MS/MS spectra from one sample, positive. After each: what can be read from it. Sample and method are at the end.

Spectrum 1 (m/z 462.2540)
[462.256/117 <C18H40NO12+ (precursor)>|372.074/24|285.180/24|285.128/22|284.178/166|283.174/999 <C12H27O7+>|265.148/32|247.142/24|217.083/20|186.061/21|177.112/86 <C8H17O4+>|154.085/40|145.028/22|133.085/229 <C6H13O3+>|89.060/124 <C4H9O2+>|85.029/26]
Result: C18H40NO12+; most likely C18H36O12 as [M+NH4]+. No structure assigned. Class: Organooxygen compounds. tR 1.4 min.
Chance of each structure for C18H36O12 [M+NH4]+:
  OCCOCCOCCOCCOCCOCCOC1OC(CO)C(O)C(O)C1O (in silico), p=0.20
  none of these, p=0.80

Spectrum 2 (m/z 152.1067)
[152.107/371 <C9H14NO+ (precursor)>|135.103/69|135.061/109|122.066/104|121.066/999 <C8H9O+ (CH5N lost)>|90.063/89]
Result: Composition C9H14NO+; not identified further. tR 0.5 min.

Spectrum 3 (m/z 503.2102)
[503.208/999 <C21H36NaO12+ (precursor)>|501.253/23|501.180/26|500.202/34|429.225/23|421.673/41|384.853/23|375.092/27 <C13H20NaO11+>|372.174/24|370.111/27|369.118/57|363.138/27|351.107/32|339.193/31|330.885/21|330.085/25|308.179/20|296.124/25|291.151/28|271.141/23|253.179/23 <C15H25O3+>|241.145/22 <C13H21O4+>|223.133/20 <C13H19O3+>|220.136/32|217.157/19|207.065/405 <C11H11O4+>|207.009/20 <C4H8NaO8+>|177.056/40|177.030/28|175.040/36 <C10H7O3+>|167.104/47 <C8H16NaO2+>|163.069/28|148.056/25|146.037/28|142.084/20|132.018/20]
Result: Composition C21H36NaO12+; not identified further. This ion alone may not settle the call. tR 2.0 min.

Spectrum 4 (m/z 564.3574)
[564.354/999 <C24H54NO13+ (precursor)>|561.315/78|549.338/135|548.330/228 <C23H50NO13+ (CH4 lost)>|547.332/557 <C24H51O13+ (NH3 lost)>|515.151/63|504.305/54|483.146/70|482.112/48|457.138/61|451.130/63|434.109/61|433.114/120|369.079/55|343.065/46|327.204/54|313.068/172|284.060/52 <C8H14NO10+>|283.069/83|279.099/50|265.157/55 <C19H21O+>|250.992/65|221.134/57 <C17H17+>|216.043/61|215.979/61|207.037/89|178.053/105|177.113/155 <C8H17O4+>|177.054/866 <C10H9O3+>|153.065/55|149.062/57|145.028/213 <C9H5O2+>|135.048/55|133.087/257|133.039/54|89.058/124]
Result: Composition C24H54NO13+; not identified further. Class: Organooxygen compounds. tR 2.4 min.

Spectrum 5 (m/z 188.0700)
[188.071/999 <C11H10NO2+ (precursor)>|184.928/60|181.950/268|168.045/109|163.939/132|159.966/79|146.059/520 <C9H8NO+ (C2H2O lost)>|144.082/60 <C10H10N+ (CO2 lost)>|143.067/49|142.063/196 <C10H8N+ (CH2O2 lost)>|115.053/49 <C9H7+ (C2H3NO2 lost)>|81.071/72]
Result: Composition C11H10NO2+; not identified further. tR 1.3 min.

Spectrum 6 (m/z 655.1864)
[574.583/21|532.528/29|531.490/22|528.993/23|510.135/56|509.127/117 <C23H25O13+>|429.210/28|387.066/27|376.809/24|351.199/23|349.077/27|348.078/221|347.074/999 <C17H15O8+>|339.155/21|332.054/118|332.025/27|331.041/21|317.032/52 <C8H13O13+>|290.036/38|289.153/22|289.036/39|285.173/34|273.102/22|258.122/21|254.735/21|203.017/21|163.072/32|147.066/62|145.045/26|129.053/133 <C6H9O3+>|109.064/24|85.026/52]
Result: Composition C29H35O17+; not identified further. Class: Flavonoids. tR 2.7 min.

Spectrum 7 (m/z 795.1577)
[793.096/42|647.596/55|423.085/49|423.025/59|412.086/49|411.073/42|410.072/195|409.130/62|409.074/999|408.178/92|407.156/72|407.021/52|406.168/220|406.121/170|394.059/44|343.120/57 <C12H23O11+>|331.148/55|327.029/39|313.119/60|269.038/60|261.062/37|260.098/39|259.107/107 <C17H16NaO+>|243.019/50|233.269/37|233.026/588|202.085/37|199.036/97 <C10H8NaO3+>|193.002/45|179.066/69 <C8H12NaO3+>|178.059/247|177.054/549 <C10H9O3+>|174.093/71|163.114/54|145.029/178 <C9H5O2+>|117.033/62 <C8H5O+>]
Result: Composition C32H36NaO22+; not identified further. Class: Organooxygen compounds. tR 1.7 min.

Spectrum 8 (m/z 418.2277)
[418.225/121 <C16H36NO11+ (precursor)>|401.207/21|383.118/21|376.007/21|375.183/28|327.160/25|291.077/23|240.153/58|239.149/999 <C10H23O6+>|227.097/21|195.121/29|178.065/25|177.113/30|172.078/25|145.052/52|133.086/114 <C6H13O3+>|97.028/26|90.064/21|89.061/97 <C4H9O2+>]
Result: C16H36NO11+; most likely C16H32O11 as [M+NH4]+. No structure assigned. Class: Organooxygen compounds. tR 1.3 min.
Chance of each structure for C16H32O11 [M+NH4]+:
  OCCOCCOCCOCCOCCOC1OC(CO)C(O)C(O)C1O (in silico), p=0.20
  none of these, p=0.80

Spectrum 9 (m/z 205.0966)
[205.099/173|189.074/73|188.070/999 <C11H10NO2+ (NH3 lost)>|170.080/24|167.112/20|160.092/34|159.091/59 <C10H11N2+ (CH2O2 lost)>|158.081/23|147.061/67|146.059/320 <C9H8NO+ (C2H5NO lost)>|145.086/26|144.080/97 <C10H10N+ (CH3NO2 lost)>|143.082/25|132.079/24 <C9H10N+ (C2H3NO2 lost)>|119.082/22|118.065/68 <C8H8N+ (C3H5NO2 lost)>]
Result: [M+H]+, C11H12N2O2, NC(Cc1c[nH]c2ccccc12)C(=O)O, Tryptophan [level 2] Ambiguous: O=C(O)CNCc1c[nH]c2ccccc12 fits too. (Indoles and derivatives). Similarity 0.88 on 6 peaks. tR 1.3 min.

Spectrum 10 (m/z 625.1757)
[622.021/27|479.115/107|319.080/27 <C16H15O7+>|318.067/196|317.065/999 <C16H13O7+>|303.059/33|302.052/35|286.053/22|129.054/23 <C6H9O3+>|85.029/36 <C4H5O2+>]
Result: C28H32O16, [M+H]+: isorhamnetin-3-O-rutinoside or an isomer (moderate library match). COc1cc(-c2oc3cc(O)cc(O)c3c(=O)c2OC2OC(COC3OC(C)C(O)C(O)C3O)C(O)C(O)C2O)ccc1O The isomer Isorhamnetin 3-O-neohesperidoside (COc1cc(-c2oc3cc(O)cc(O)c3c(=O)c2OC2OC(CO)C(O)C(O)C2OC2OC(C)C(O)C(O)C2O)ccc1O) fits about as well. (Flavonoids). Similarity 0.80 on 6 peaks. tR 2.7 min.

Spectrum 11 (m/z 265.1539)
[265.154/388 <C14H21N2O3+ (precursor)>|249.132/24|249.112/24|248.130/52|246.092/24|201.126/27|184.064/32|179.055/40|178.056/135|177.055/999 <C10H9O3+ feruloyl acylium>|159.038/39|153.089/50 <C9H13O2+>|150.986/31|150.060/23|149.059/125 <C9H9O2+ (*C=Cc1ccc(O)c(OC)c1)>|146.034/21|145.028/157 <C9H5O2+>|137.064/23|117.033/29|90.106/32|89.112/54|85.032/34]
Result: [M+H]+ of C14H20N2O3: Feruloylputrescine, COc1cc(C=CC(=O)NCCCCN)ccc1O. Class: Cinnamic acids and derivatives. tR 1.5 min.
Chance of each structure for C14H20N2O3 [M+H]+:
  Feruloylputrescine, COc1cc(C=CC(=O)NCCCCN)ccc1O, p=0.94
  none of these, p=0.06

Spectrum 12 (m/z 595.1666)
[595.167/687 <C27H31O15+ (precursor)>|579.163/142|578.161/353|577.157/999 <C27H29O14+ (H2O lost)>|560.147/101|559.147/350 <C27H27O13+ (2 H2O lost)>|541.134/110 <C27H25O12+ (3 H2O lost)>|529.136/115 <C26H25O12+ (CH6O3 lost)>|499.123/130 <C25H23O11+ (C2H8O4 lost)>|476.132/99|475.124/409 <C23H23O11+>|458.115/266|457.113/740|439.099/145|427.100/141 <C22H19O9+>|421.092/271 <C16H21O13+>|415.249/120|409.092/198|403.081/123|392.084/83|391.079/145|379.079/201|365.098/92 <C21H17O6+>|361.075/82 <C14H17O11+>|355.082/176 <C19H15O7+>|351.090/83 <C13H19O11+>|350.077/101|349.071/107|345.132/98|337.068/313 <C19H13O6+>|326.072/130|325.071/458 <C18H13O6+>|321.075/127 <C19H13O5+>|307.061/214 <C18H11O5+>|297.075/90|295.060/239 <C17H11O5+>]
Result: Putatively Vicenin 2 (C27H30O15, [M+H]+): O=c1cc(-c2ccc(O)cc2)oc2c(C3OC(CO)C(O)C(O)C3O)c(O)c(C3OC(CO)C(O)C(O)C3O)c(O)c12. (Phenylpropanoids and polyketides > Flavonoids). tR 1.8 min.

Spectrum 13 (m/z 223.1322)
[223.131/558 <C13H19O3+ (precursor)>|211.064/115|205.120/489 <C13H17O2+ (H2O lost)>|199.049/98|197.002/81|178.134/48|175.042/60|168.073/91|167.068/381 <C9H11O3+ (C4H8 lost)>|164.120/65|163.112/139 <C11H15O+ (C2H4O2 lost)>|163.071/57|162.100/50|161.141/53|160.118/185|159.115/125 <C12H15+ (CH2O2 + H2O lost)>|159.066/65|155.059/57|151.075/108 <C9H11O2+ (C4H8O lost)>|150.061/60|149.059/999 <C9H9O2+ (C4H10O lost)>|149.021/62|145.061/153|137.063/50|133.063/65 <C9H9O+ (C4H10O2 lost)>|124.043/91|123.042/117 <C7H7O2+>|121.103/48|119.082/189|113.057/96|113.025/141|109.066/74|97.064/105 <C6H9O+>|95.085/91 <C7H11+>|81.070/216 <C6H9+>|80.050/46]
Result: Composition C13H19O3+; not identified further. tR 1.9 min.

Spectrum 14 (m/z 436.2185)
[416.247/60|401.184/187|347.141/55|337.177/62|330.142/75|281.067/77|249.061/132 <C9H13O8+>|232.051/70|231.049/748 <C9H11O7+>|207.140/96|176.032/79 <C9H6NO3+>|171.118/53 <C13H15+>|167.138/53|161.098/62|159.029/224 <C6H7O5+>|153.128/141|149.095/57 <C10H13O+>|147.031/117|145.051/279|140.982/60|137.131/94 <C10H17+>|136.117/83|135.117/999 <C10H15+>|129.041/55|127.039/445 <C6H7O3+>|107.086/302 <C8H11+>|105.044/70|105.019/100 <C3H5O4+>|99.039/68|97.032/77|95.086/55 <C7H11+>|94.067/62|93.069/337 <C7H9+>|91.041/79|87.002/60|85.028/136 <C4H5O2+>]
Result: Composition C19H34NO10+; not identified further. Class: Prenol lipids. tR 2.6 min.

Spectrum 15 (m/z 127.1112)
[127.111/388 <C8H15O+ (precursor)>|110.102/110|109.101/999 <C8H13+ (H2O lost)>|107.080/32]
Result: Composition C8H15O+; not identified further. tR 2.2 min.

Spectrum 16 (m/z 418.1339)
[413.068/79|395.058/62|379.098/66|371.067/120|335.060/56 <C12H15O11+ (C5H9N lost)>|323.042/73|295.048/68|249.057/317|233.053/85|232.054/96|231.049/736 <C9H11O7+>|227.046/69|227.024/201|220.035/56|213.040/128 <C9H9O6+>|201.046/88|197.006/71 <C8H5O6+>|177.040/73 <C6H9O6+>|177.009/77|159.032/188|155.104/58|153.054/791 <C8H9O3+>|150.026/56|147.027/71 <C5H7O5+>|145.048/873 <C6H9O4+>|135.114/109|127.038/999 <C6H7O3+>|121.027/135 <C7H5O2+>|109.026/64|105.018/306 <C3H5O4+>|99.032/54|97.028/261 <C5H5O2+>|91.039/105 <C3H7O3+>|87.007/161 <C3H3O3+>|85.029/503 <C4H5O2+>|81.036/79]
Result: C17H24NO11+; most likely C17H20O11 as [M+NH4]+. No structure assigned. Class: Organooxygen compounds. tR 2.5 min.
Chance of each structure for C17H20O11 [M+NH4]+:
  COC(=O)c1ccccc1OC1OC(COC(=O)CC(=O)O)C(O)C(O)C1O (in silico), p=0.11
  none of these, p=0.89

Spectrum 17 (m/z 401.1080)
[390.189/88|333.075/161|319.061/84|315.039/135|271.158/99|268.070/139|249.064/176|247.056/135|231.049/351 <C9H11O7+>|229.046/223|217.046/84|205.061/106|195.070/113|177.036/84|163.038/271 <C9H7O3+>|159.028/541 <C6H7O5+>|158.069/80|154.058/84|153.054/406 <C8H9O3+>|146.054/187|145.047/988 <C6H9O4+>|142.076/102|135.118/117 <C10H15+>|133.099/80 <C10H13+>|129.012/161|128.041/121|127.039/999 <C6H7O3+>|123.027/80|121.033/165|117.019/84 <C4H5O4+>|115.038/88 <C5H7O3+>|109.029/307 <C6H5O2+>|107.088/91|105.019/556 <C3H5O4+>|99.044/377 <C5H7O2+>|97.027/501 <C5H5O2+>]
Result: C17H21O11+; most likely C17H20O11 as [M+H]+. No structure assigned. Class: Organooxygen compounds. tR 2.5 min.
Chance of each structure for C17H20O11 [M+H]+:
  COC(=O)c1ccccc1OC1OC(COC(=O)CC(=O)O)C(O)C(O)C1O (in silico), p=0.18
  none of these, p=0.82

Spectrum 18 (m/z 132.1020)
[132.102/520 <C6H14NO2+ (precursor)>|113.967/92|99.004/85|86.097/999 <C5H12N+ (CH2O2 lost)>]
Result: C6H14NO2+; most likely C6H13NO2 as [M+H]+. No structure assigned. Class: Carboxylic acids and derivatives. tR 0.5 min.
Chance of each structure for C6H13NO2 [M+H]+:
  Isoleucine, CCC(C)C(N)C(=O)O, p=0.30
  Leucine, CC(C)CC(N)C(=O)O, p=0.05
  none of these, p=0.65

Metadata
Organism or sample type: Citrus sinensis
Mass spectrometer: maXis 4G
Extract: ethanol (100%)
Material: leaf
Project: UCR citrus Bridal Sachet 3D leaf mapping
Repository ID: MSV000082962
